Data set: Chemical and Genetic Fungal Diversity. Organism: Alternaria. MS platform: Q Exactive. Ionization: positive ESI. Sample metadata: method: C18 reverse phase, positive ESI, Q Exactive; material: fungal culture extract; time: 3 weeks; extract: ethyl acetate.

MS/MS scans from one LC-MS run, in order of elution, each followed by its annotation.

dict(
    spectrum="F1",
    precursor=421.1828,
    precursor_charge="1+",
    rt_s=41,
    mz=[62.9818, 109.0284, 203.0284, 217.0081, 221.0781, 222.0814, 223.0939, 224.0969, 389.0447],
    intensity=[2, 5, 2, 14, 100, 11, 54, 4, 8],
    ann=["", "C6H5O2+", "", "", "C10H14NaO4+", "", "C10H16NaO4+ (loss of C10H14O4)", "", ""]
)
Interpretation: Likely formula C20H30O8 ([M+Na]+, ion C20H30NaO8+). Class: Macrolides and analogues. Estimated probability 0.94.
Possible structures for C20H30O8 [M+Na]+ (probability): 17% CC(O)CC1CCC(=O)C=CC(=O)OC(CC(C)O)CCC(O)C=CC(=O)O1 (in silico) | 83% none of these

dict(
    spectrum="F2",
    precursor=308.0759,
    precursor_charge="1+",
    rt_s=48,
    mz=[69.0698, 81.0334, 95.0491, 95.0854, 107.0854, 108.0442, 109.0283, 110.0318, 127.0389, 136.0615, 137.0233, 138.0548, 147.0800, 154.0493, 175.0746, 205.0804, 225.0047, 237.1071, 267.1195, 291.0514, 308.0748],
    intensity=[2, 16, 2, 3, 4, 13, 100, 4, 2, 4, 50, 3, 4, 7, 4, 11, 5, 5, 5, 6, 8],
    ann=["", "C5H5O+", "", "", "C8H11+", "C6H6NO+", "C6H5O2+ (loss of C8H9NO5)", "", "", "", "C7H5O3+ (loss of C7H9NO4)", "", "C10H11O+ (loss of C4H3NO6)", "C7H8NO3+ (loss of C7H6O4)", "C11H11O2+ (loss of C3H3NO5)", "", "", "", "", "", "C14H14NO7+ precursor"]
)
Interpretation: Composition C14H14NO7+; not identified further. Estimated probability 0.99.

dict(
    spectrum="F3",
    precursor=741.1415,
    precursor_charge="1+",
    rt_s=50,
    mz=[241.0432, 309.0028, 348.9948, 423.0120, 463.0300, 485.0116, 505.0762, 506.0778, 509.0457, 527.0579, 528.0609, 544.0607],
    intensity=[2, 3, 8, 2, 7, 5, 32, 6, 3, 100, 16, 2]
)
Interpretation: No annotation.

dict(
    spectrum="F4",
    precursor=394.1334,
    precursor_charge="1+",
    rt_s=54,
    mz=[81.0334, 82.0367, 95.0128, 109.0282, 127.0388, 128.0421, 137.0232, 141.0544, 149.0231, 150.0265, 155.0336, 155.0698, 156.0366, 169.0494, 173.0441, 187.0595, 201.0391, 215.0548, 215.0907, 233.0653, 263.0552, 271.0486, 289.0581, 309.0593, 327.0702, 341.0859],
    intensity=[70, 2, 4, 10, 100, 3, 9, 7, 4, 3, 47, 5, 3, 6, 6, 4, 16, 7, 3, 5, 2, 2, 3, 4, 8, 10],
    ann=["C5H5O+", "", "", "C6H5O2+", "C6H7O3+", "", "C7H5O3+", "C7H9O3+", "", "", "C7H7O4+", "C8H11O3+", "", "C8H9O4+", "C7H9O5+", "", "C8H9O6+ (loss of C7H15NO5)", "C9H11O6+ (loss of C6H13NO5)", "", "C9H13O7+ (loss of C6H11NO4)", "", "", "", "C14H13O8+ (loss of CH11NO3)", "C14H15O9+ (loss of CH9NO2)", "C15H17O9+ (loss of 2 H2O + NH3)"]
)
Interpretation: Composition C15H24NO11+; not identified further. Estimated probability 1.00.

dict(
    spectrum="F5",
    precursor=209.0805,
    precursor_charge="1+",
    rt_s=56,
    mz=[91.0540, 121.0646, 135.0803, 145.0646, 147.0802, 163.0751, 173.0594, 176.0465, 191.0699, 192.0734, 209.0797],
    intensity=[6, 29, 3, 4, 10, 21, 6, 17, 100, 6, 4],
    ann=["C7H7+ (loss of C4H6O4)", "C8H9O+ (loss of C3H4O3)", "C9H11O+ (loss of C2H2O3)", "C10H9O+ (loss of CH2O2 + H2O)", "", "C10H11O2+ (loss of CH2O2)", "C11H9O2+ (loss of 2 H2O)", "C10H8O3+•", "C11H11O3+ (loss of H2O)", "", "C11H13O4+ precursor"]
)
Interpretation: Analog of 1-[4-hydroxy-3-(2-hydroxyethyl)phenyl]ethanone (CC(=O)c1ccc(O)c(CCO)c1); mass difference +27.9949, +CO. That gives C11H12O4 ([M+H]+). Treat the relationship as a lead only.

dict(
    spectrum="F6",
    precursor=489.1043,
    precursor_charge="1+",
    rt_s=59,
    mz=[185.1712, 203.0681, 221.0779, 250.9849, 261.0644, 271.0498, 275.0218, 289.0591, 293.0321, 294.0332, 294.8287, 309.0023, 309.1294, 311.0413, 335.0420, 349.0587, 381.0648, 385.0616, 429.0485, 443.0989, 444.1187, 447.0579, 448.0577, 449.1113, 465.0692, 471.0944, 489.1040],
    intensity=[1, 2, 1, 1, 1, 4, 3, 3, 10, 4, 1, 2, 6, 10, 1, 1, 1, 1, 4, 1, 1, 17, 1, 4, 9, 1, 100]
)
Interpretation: No confident match or formula.

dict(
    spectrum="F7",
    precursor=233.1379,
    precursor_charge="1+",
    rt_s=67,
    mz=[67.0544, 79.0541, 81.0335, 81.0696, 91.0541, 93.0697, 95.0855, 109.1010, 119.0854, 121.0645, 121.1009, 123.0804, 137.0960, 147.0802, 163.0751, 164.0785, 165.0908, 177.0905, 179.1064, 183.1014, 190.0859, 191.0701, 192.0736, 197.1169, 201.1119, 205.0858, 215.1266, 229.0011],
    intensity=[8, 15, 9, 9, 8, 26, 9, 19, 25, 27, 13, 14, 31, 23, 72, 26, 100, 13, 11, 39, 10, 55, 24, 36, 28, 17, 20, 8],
    ann=["C5H7+ (loss of C6H14O5)", "C6H7+ (loss of C5H14O5)", "C5H5O+ (loss of C6H16O4)", "C6H9+ (loss of C5H12O5)", "C7H7+ (loss of C4H14O5)", "C7H9+ (loss of C4H12O5)", "C7H11+ (loss of C4H10O5)", "C8H13+ (loss of C3H8O5)", "C9H11+ (loss of C2H10O5)", "C8H9O+ (loss of C3H12O4)", "C9H13+ (loss of C2H8O5)", "C8H11O+ (loss of C3H10O4)", "C9H13O+ (loss of C2H8O4)", "C10H11O+ (loss of CH10O4)", "C10H11O2+ (loss of CH10O3)", "", "C10H13O2+ (loss of CH8O3)", "", "C11H15O2+ (loss of 3 H2O)", "C10H15O3+ (loss of CH6O2)", "", "", "", "C11H17O3+ (loss of 2 H2O)", "C10H17O4+ (loss of CH4O)", "", "C11H19O4+ (loss of H2O)", ""]
)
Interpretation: Likely formula C11H20O5 ([M+H]+, ion C11H21O5+). Estimated probability 0.96.

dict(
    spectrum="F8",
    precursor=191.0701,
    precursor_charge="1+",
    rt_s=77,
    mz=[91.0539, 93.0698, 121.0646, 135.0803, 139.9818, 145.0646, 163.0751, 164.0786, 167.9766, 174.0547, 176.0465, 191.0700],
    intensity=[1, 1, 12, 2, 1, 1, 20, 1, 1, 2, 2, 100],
    ann=["", "", "C8H9O+ (loss of C3H2O2)", "C9H11O+ (loss of C2O2)", "", "", "C10H11O2+ (loss of CO)", "", "", "", "", "C11H11O3+ precursor"]
)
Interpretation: Composition C11H11O3+; not identified further. Estimated probability 1.00.

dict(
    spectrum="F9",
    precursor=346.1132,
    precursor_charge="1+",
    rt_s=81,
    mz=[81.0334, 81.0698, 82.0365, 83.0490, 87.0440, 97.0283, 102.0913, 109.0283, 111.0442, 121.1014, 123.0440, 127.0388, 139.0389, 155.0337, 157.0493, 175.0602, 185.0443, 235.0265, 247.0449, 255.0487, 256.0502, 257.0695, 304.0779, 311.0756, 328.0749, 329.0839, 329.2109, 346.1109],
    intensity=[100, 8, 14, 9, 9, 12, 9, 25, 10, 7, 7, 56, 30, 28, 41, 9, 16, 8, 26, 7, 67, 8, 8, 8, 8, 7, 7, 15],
    ann=["C5H5O+", "C6H9+", "", "C5H7O+", "C4H7O2+", "C5H5O2+", "", "C6H5O2+", "C6H7O2+", "C9H13+", "C7H7O2+", "C6H7O3+", "C7H7O3+", "C7H7O4+ (loss of C7H13NO5)", "C7H9O4+ (loss of C7H11NO5)", "C7H11O5+ (loss of C7H9NO4)", "C8H9O5+ (loss of C6H11NO4)", "", "C9H11O8+ (loss of C5H9NO)", "C11H11O7+ (loss of C3H9NO2)", "", "", "", "C14H15O8+ (loss of H2O + NH3)", "", "", "", "C14H20NO9+ precursor"]
)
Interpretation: Likely formula C14H16O9 ([M+NH4]+, ion C14H20NO9+). Estimated probability 0.93.

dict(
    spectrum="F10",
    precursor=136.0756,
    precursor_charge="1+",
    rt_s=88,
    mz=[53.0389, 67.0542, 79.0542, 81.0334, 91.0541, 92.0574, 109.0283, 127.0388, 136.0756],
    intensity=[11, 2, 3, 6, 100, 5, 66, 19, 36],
    ann=["C4H5+ (loss of C4H5NO)", "", "", "C5H5O+ (loss of C3H5N)", "C7H7+ (loss of CH3NO)", "", "", "", "C8H10NO+ precursor"]
)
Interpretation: Composition C8H10NO+; not identified further. Estimated probability 1.00.

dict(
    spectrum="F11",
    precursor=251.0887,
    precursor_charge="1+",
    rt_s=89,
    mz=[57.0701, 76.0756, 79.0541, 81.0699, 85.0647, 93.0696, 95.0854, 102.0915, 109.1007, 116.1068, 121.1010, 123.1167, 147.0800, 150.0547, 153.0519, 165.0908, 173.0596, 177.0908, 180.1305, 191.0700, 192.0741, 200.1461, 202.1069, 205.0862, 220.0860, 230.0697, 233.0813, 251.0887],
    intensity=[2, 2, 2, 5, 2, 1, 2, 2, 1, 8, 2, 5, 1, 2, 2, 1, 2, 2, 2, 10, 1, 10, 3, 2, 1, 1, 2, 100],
    ann=["C4H9+ (loss of C7H7NaO5)", "", "C6H7+ (loss of C5H9NaO5)", "C6H9+ (loss of C5H7NaO5)", "C5H9O+ (loss of C6H7NaO4)", "C7H9+ (loss of C4H7NaO5)", "C7H11+ (loss of C4H5NaO5)", "", "C8H13+ (loss of C3H3NaO5)", "", "C9H13+ (loss of C2H3NaO5)", "C9H15+ (loss of C2HNaO5)", "C10H11O+ (loss of CH5NaO4)", "", "C6H10NaO3+ (loss of C5H6O2)", "C10H13O2+ (loss of CH3NaO3)", "C11H9O2+ (loss of H7NaO3)", "C11H13O2+ (loss of H3NaO3)", "", "C11H11O3+ (loss of H5NaO2)", "", "", "", "", "", "", "", "C11H16NaO5+ precursor"]
)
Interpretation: Composition C11H16NaO5+; not identified further. This ion alone may not settle the call. Estimated probability 0.98.

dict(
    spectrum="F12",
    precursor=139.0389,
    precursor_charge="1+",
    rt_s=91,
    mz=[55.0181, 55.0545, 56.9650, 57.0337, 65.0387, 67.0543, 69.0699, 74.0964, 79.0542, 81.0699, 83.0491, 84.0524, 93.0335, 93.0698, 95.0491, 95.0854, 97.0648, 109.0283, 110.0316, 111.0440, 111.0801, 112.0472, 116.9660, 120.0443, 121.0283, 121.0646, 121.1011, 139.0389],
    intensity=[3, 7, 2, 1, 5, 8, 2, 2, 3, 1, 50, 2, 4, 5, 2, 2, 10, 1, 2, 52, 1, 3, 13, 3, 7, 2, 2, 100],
    ann=["C3H3O+ (loss of C4H4O2)", "C4H7+ (loss of C3O3)", "", "", "", "C5H7+ (loss of C2O3)", "", "", "", "", "C5H7O+ (loss of C2O2)", "", "C6H5O+ (loss of CH2O2)", "", "C6H7O+ (loss of CO2)", "", "", "C6H5O2+ (loss of CH2O)", "", "C6H7O2+ (loss of CO)", "", "", "", "", "C7H5O2+ (loss of H2O)", "", "", "C7H7O3+ precursor"]
)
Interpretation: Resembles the [M+H]+ spectrum of 4-Methylcatechol (Cc1ccc(O)c(O)c1, m/z 125.0597); the precursor differs by +O -H2. Formula C7H6O3, [M+H]+. The formula is firmer than the structure.

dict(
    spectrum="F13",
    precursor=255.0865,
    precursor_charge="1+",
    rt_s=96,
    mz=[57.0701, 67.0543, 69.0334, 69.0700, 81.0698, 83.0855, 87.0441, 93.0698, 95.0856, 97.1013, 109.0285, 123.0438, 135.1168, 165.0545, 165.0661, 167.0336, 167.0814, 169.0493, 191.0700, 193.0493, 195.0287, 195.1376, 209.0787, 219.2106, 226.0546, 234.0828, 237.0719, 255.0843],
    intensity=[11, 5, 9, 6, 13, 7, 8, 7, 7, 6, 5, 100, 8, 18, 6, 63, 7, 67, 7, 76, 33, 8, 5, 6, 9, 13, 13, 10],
    ann=["C4H9+ (loss of C8H6O6)", "C5H7+ (loss of C7H8O6)", "C4H5O+ (loss of C8H10O5)", "C5H9+ (loss of C7H6O6)", "C6H9+ (loss of C6H6O6)", "C6H11+ (loss of C6H4O6)", "C4H7O2+ (loss of C8H8O4)", "C7H9+ (loss of C5H6O6)", "C7H11+ (loss of C5H4O6)", "", "C6H5O2+ (loss of C6H10O4)", "C7H7O2+ (loss of C5H8O4)", "", "C9H9O3+ (loss of C3H6O3)", "", "C8H7O4+ (loss of C4H8O2)", "", "C8H9O4+ (loss of C4H6O2)", "C11H11O3+ (loss of CH2O2 + H2O)", "C10H9O4+ (loss of C2H6O2)", "C9H7O5+ (loss of C3H8O)", "", "", "", "", "", "", "C12H15O6+ precursor"]
)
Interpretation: Likely formula C12H14O6 ([M+H]+, ion C12H15O6+). Estimated probability 0.98.
Possible structures for C12H14O6 [M+H]+ (probability): 11% CC(O)CC(=O)c1c(O)cc(O)cc1CC(=O)O (in silico) | 89% none of these

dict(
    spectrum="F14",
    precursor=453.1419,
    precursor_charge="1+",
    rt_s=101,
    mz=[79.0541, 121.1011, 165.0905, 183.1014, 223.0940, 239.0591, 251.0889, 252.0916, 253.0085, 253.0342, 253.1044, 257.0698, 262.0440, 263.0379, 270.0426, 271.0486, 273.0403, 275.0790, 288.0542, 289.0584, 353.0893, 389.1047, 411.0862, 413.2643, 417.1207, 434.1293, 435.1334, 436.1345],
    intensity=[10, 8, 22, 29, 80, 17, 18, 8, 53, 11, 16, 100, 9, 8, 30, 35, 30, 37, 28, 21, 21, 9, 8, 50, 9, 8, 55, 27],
    ann=["C6H7+", "C9H13+", "C10H13O2+", "C10H15O3+", "", "", "", "", "", "", "", "", "", "C11H5F2N4O2+ (loss of C6H14N4O3)", "", "", "", "", "C9H8F2N5O4+ (loss of C8H11N3O)", "C10H6FN8O2+ (loss of C7H13FO3)", "C15H10FN8O2+ (loss of C2H9FO3)", "", "", "", "", "", "C17H17F2N8O4+ (loss of H2O)", ""]
)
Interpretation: Best formula C17H18F2N8O5 as [M+H]+; not identified further.

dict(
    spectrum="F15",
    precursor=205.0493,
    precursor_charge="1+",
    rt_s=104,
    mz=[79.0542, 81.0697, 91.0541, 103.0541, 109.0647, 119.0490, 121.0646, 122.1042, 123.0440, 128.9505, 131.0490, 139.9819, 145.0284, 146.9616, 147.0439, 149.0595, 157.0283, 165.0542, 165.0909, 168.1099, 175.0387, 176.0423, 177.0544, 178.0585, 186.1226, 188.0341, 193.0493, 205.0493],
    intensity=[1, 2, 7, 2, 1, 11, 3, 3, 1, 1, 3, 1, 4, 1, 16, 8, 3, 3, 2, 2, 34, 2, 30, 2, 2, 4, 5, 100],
    ann=["", "", "C7H7+ (loss of C4H2O4)", "C8H7+ (loss of C3H2O4)", "", "C8H7O+ (loss of C3H2O3)", "C8H9O+ (loss of C3O3)", "", "", "", "C9H7O+ (loss of C2H2O3)", "", "C9H5O2+ (loss of C2H4O2)", "", "C9H7O2+ (loss of C2H2O2)", "C9H9O2+ (loss of C2O2)", "", "", "", "", "C10H7O3+ (loss of CH2O)", "", "C10H9O3+ (loss of CO)", "", "", "", "", "C11H9O4+ precursor"]
)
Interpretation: Composition C11H9O4+; not identified further. Estimated probability 1.00.

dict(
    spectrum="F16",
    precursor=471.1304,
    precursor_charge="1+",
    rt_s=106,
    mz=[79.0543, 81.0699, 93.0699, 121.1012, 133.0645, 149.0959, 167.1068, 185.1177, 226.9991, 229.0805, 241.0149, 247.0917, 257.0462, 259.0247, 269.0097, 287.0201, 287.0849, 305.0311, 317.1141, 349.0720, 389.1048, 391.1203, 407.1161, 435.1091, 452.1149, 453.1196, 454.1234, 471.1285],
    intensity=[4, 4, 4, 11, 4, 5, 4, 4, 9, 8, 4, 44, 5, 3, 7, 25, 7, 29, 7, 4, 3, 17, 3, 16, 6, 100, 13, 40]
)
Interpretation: Unknown.

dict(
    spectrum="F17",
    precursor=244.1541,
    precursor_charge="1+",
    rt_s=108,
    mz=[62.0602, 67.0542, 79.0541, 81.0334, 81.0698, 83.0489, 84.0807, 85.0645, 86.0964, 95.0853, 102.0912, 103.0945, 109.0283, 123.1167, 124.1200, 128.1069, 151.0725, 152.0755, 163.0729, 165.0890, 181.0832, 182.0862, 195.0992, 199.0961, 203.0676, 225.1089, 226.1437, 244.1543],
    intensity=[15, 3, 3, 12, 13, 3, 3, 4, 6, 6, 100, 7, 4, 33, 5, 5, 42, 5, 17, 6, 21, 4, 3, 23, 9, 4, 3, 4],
    ann=["C2H8NO+ (loss of C10H14O3)", "", "", "C5H5O+ (loss of C7H17NO3)", "C6H9+ (loss of C6H13NO4)", "", "", "C5H9O+ (loss of C7H13NO3)", "C5H12N+ (loss of C7H10O4)", "C7H11+ (loss of C5H11NO4)", "C5H12NO+ (loss of C7H10O3)", "", "", "C9H15+ (loss of C3H7NO4)", "", "C7H14NO+ (loss of C5H8O3)", "", "", "", "", "", "", "", "C10H15O4+ (loss of C2H7N)", "", "", "", "C12H22NO4+ precursor"]
)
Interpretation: Composition C12H22NO4+; not identified further. Estimated probability 0.93.

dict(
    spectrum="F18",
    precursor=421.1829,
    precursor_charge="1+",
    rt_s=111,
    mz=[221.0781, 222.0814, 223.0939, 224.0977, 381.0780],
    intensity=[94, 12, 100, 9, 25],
    ann=["C10H14NaO4+", "", "C10H16NaO4+ (loss of C10H14O4)", "", ""]
)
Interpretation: Likely formula C20H30O8 ([M+Na]+, ion C20H30NaO8+). Class: Macrolides and analogues. Estimated probability 0.94.
Possible structures for C20H30O8 [M+Na]+ (probability): 17% CC(O)CC1CCC(=O)C=CC(=O)OC(CC(C)O)CCC(O)C=CC(=O)O1 (in silico) | 83% none of these

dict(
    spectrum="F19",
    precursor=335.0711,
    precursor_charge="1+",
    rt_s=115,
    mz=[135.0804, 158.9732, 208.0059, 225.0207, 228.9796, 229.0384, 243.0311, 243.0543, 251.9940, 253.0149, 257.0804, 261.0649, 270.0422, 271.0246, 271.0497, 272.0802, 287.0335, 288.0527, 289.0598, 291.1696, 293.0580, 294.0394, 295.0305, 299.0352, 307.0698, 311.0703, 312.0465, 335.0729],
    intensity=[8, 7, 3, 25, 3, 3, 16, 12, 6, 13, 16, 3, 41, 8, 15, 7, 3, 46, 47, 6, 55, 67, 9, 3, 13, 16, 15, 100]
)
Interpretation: Unassigned.

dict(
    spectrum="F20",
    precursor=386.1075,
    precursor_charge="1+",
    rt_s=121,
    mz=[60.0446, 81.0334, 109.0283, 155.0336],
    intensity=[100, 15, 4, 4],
    ann=["", "C5H5O+", "", "C7H7O4+"]
)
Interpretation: The ion is best explained as C16H20NO10+.

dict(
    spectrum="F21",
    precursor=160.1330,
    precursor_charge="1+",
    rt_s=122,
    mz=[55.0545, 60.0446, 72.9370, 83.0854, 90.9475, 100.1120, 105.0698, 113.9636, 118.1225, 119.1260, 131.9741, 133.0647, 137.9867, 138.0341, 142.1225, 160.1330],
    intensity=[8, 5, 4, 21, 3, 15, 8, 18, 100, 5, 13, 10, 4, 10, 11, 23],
    ann=["C4H7+ (loss of C4H11NO2)", "C2H6NO+ (loss of C6H12O)", "", "C6H11+ (loss of C2H7NO2)", "", "C6H14N+ (loss of C2H4O2)", "", "", "C6H16NO+ (loss of C2H2O)", "", "", "", "", "", "C8H16NO+ (loss of H2O)", "C8H18NO2+ precursor"]
)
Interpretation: Composition C8H18NO2+; not identified further. Estimated probability 1.00.

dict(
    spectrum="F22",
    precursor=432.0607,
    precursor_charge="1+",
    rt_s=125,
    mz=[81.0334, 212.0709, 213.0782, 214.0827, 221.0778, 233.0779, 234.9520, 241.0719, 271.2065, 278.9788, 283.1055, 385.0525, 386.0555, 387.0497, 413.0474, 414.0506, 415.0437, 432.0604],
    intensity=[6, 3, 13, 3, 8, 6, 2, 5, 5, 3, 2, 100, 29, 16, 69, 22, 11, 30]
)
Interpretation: No annotation.
